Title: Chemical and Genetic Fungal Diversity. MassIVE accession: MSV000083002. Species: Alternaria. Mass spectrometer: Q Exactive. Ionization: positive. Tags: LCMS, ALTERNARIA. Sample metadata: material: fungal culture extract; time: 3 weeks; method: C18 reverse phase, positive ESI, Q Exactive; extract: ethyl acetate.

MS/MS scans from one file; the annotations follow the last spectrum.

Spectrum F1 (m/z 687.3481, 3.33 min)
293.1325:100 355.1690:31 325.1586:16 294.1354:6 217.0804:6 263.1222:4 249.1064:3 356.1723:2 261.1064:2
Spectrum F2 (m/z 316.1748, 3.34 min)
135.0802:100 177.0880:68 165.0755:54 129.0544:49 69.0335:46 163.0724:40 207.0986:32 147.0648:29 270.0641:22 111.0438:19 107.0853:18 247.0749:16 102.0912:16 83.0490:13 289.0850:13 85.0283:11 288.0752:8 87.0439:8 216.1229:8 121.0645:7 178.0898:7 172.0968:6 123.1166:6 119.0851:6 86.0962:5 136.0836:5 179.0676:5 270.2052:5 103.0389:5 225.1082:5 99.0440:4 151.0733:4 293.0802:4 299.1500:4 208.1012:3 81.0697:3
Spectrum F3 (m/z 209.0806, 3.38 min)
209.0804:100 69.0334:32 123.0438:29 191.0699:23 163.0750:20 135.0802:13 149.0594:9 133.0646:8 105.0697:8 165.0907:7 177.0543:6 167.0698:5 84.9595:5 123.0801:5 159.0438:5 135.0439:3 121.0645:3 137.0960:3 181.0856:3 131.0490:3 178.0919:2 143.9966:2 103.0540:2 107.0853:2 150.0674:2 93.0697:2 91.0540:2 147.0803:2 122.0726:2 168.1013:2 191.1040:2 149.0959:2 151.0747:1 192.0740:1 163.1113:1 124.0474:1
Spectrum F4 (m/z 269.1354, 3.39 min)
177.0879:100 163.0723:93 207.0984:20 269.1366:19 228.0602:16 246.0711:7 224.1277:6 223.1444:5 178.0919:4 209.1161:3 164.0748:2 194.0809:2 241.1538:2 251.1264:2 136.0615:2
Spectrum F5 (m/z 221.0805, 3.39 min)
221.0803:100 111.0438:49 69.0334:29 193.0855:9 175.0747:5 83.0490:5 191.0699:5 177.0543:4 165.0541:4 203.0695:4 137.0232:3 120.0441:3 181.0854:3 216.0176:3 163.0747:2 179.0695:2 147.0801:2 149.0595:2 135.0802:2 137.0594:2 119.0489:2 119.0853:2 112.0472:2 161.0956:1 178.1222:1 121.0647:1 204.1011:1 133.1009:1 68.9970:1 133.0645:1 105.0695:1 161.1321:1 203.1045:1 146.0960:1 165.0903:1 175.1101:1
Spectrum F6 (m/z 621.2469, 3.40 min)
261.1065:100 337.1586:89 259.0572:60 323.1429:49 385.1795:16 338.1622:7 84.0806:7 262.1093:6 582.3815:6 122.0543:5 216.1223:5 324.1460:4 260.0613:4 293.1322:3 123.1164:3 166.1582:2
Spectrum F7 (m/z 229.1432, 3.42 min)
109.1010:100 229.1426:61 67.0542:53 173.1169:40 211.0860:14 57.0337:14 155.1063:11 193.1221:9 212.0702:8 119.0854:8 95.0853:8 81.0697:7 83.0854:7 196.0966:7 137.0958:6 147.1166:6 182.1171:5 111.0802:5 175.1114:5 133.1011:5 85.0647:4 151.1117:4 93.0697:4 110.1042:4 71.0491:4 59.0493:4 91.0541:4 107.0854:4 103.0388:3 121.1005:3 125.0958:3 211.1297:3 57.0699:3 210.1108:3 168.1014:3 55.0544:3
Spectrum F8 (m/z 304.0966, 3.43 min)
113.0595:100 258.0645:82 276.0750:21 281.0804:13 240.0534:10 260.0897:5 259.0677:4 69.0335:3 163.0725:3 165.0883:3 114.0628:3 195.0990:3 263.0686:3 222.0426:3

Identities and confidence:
F1 (687.3481): C24H48N12NaO10+; most likely C12H24N6O5 as [2M+Na]+. No structure assigned. This ion alone may not settle the call.
Fragment ions: 217.0804 = C7H10N6NaO+
F2 (316.1748): C15H26NO6+; most likely C15H22O6 as [M+NH4]+. No structure assigned.
Fragment ions: 69.0335 = C4H5O+ | 83.0490 = C5H7O+ | 85.0283 = C4H5O2+ | 87.0439 = C4H7O2+ | 99.0440 = C5H7O2+ | 103.0389 = C4H7O3+ | 107.0853 = C8H11+ | 111.0438 = C6H7O2+ | 119.0851 = C9H11+ | 121.0645 = C8H9O+ | 123.1166 = C9H15+ | 129.0544 = C6H9O3+ | 135.0802 = C9H11O+ | 147.0648 = C6H11O4+ | 165.0755 = C6H13O5+ | 172.0968 = C8H14NO3+ | 216.1229 = C10H18NO4+
F3 (209.0806): The ion is C11H13O4+.
Fragment ions: 69.0334 = C4H5O+ | 91.0540 = C7H7+ | 93.0697 = C7H9+ | 103.0540 = C8H7+ | 105.0697 = C8H9+ | 107.0853 = C8H11+ | 121.0645 = C8H9O+ (loss of C3H4O3) | 123.0438 = C7H7O2+ (loss of C4H6O2) | 123.0801 = C8H11O+ (loss of C3H2O3) | 131.0490 = C9H7O+ (loss of C2H6O3) | 133.0646 = C9H9O+ (loss of C2H4O3) | 135.0439 = C8H7O2+ (loss of C3H6O2) | 135.0802 = C9H11O+ (loss of C2H2O3) | 137.0960 = C9H13O+ (loss of C2O3) | 147.0803 = C10H11O+ (loss of CH2O3) | 149.0594 = C9H9O2+ (loss of C2H4O2) | 151.0747 = C9H11O2+ (loss of C2H2O2) | 159.0438 = C10H7O2+ (loss of CH6O2) | 163.0750 = C10H11O2+ (loss of CH2O2) | 165.0907 = C10H13O2+ (loss of CO2) | 167.0698 = C9H11O3+ (loss of C2H2O) | 177.0543 = C10H9O3+ (loss of CH4O) | 181.0856 = C10H13O3+ (loss of CO) | 191.0699 = C11H11O3+ (loss of H2O) | 209.0804 = C11H13O4+ (precursor)
F4 (269.1354): C12H22NaO5+; most likely C12H22O5 as [M+Na]+. No structure assigned. This ion alone may not settle the call.
Fragment ions: 163.0723 = C8H12NaO2+ | 177.0879 = C9H14NaO2+ (loss of C3H8O3) | 207.0984 = C10H16NaO3+ (loss of C2H6O2) | 269.1366 = C12H22NaO5+ (precursor)
F5 (221.0805): The ion is C12H13O4+.
Fragment ions: 69.0334 = C4H5O+ | 83.0490 = C5H7O+ | 111.0438 = C6H7O2+ | 137.0232 = C7H5O3+ (loss of C5H8O) | 165.0541 = C9H9O3+ (loss of C3H4O) | 175.0747 = C11H11O2+ (loss of CH2O2) | 177.0543 = C10H9O3+ (loss of C2H4O) | 191.0699 = C11H11O3+ (loss of CH2O) | 193.0855 = C11H13O3+ (loss of CO) | 203.0695 = C12H11O3+ (loss of H2O) | 221.0803 = C12H13O4+ (precursor)
F6 (621.2469): No confident match or formula.
F7 (229.1432): C12H21O4+; most likely C12H20O4 as [M+H]+. No structure assigned.
Fragment ions: 57.0337 = C3H5O+ | 67.0542 = C5H7+ | 71.0491 = C4H7O+ | 81.0697 = C6H9+ | 83.0854 = C6H11+ | 85.0647 = C5H9O+ | 93.0697 = C7H9+ | 95.0853 = C7H11+ | 109.1010 = C8H13+ | 111.0802 = C7H11O+ | 119.0854 = C9H11+ | 133.1011 = C10H13+ (loss of C2H8O4) | 137.0958 = C9H13O+ (loss of C3H8O3) | 147.1166 = C11H15+ (loss of CH6O4) | 151.1117 = C10H15O+ (loss of C2H6O3) | 155.1063 = C9H15O2+ (loss of C3H6O2) | 173.1169 = C9H17O3+ (loss of C3H4O) | 175.1114 = C12H15O+ (loss of 3 H2O) | 193.1221 = C12H17O2+ (loss of 2 H2O) | 229.1426 = C12H21O4+ (precursor)
F8 (304.0966): No confident match or formula.
